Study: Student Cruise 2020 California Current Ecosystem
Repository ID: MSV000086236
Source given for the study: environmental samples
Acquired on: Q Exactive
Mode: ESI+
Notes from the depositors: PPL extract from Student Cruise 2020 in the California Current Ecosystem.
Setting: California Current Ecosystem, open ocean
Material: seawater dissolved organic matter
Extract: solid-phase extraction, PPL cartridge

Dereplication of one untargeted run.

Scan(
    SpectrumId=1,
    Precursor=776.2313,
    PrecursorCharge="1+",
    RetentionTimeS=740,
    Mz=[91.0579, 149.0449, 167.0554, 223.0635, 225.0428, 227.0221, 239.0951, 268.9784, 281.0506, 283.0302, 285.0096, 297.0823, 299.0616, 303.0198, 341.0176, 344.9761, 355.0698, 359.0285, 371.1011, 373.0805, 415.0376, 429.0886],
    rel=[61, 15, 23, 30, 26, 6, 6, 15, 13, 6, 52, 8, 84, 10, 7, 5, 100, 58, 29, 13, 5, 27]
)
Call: Unassigned.

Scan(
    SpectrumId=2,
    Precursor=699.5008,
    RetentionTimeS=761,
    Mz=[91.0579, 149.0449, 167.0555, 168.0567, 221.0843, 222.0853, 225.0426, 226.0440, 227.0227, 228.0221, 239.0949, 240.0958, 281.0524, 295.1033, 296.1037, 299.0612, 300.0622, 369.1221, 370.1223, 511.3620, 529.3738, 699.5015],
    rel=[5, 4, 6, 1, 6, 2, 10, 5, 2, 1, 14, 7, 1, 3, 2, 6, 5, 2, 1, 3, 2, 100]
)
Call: Not annotated.

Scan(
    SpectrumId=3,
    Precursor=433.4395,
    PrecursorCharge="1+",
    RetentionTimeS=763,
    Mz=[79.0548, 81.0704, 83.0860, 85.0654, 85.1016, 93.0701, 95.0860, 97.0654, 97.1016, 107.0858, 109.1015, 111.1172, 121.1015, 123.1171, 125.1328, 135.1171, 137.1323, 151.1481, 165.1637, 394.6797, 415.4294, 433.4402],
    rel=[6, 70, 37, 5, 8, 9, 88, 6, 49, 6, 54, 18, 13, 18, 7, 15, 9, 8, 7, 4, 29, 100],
    annotation=["C6H7+", "C6H9+", "C6H11+", "C5H9O+", "C6H13+", "C7H9+", "C7H11+", "C6H9O+", "C7H13+", "C8H11+", "C8H13+", "C8H15+", "C9H13+", "C9H15+", "C9H17+", "C10H15+", "C10H17+", "C11H19+", "C12H21+", "", "", "precursor"]
)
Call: Ion formula C30H57O+; adduct and structure open.

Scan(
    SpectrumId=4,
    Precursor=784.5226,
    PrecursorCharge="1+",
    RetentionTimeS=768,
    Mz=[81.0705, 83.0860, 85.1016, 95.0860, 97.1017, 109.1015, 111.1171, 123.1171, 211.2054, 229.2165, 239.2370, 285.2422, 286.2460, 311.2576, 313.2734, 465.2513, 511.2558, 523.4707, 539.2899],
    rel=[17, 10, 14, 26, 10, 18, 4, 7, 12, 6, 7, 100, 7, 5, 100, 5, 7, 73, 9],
    annotation=["C6H9+", "C6H11+", "C6H13+", "C7H11+", "C7H13+", "C8H13+", "C8H15+", "C9H15+", "C14H27O+", "C14H29O2+", "C16H31O+", "", "", "", "", "", "", "", "C25H47O10S+"]
)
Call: Fragments are those of a sulfoquinovosyldiacylglycerol. Mass fits SQDG 14:0_16:0, C39H74O12S, as [M+NH4]+.

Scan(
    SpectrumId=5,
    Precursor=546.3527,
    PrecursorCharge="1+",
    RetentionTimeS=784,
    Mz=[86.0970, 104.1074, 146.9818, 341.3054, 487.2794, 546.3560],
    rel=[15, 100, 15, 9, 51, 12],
    annotation=["C5H12N+", "C5H14NO+", "C2H5NaO4P+", "C21H41O3+", "", "precursor"]
)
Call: LPC 18:0, C26H54NO7P, [M+Na]+ (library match). The spectrum gives chain length, not branching or attachment site.
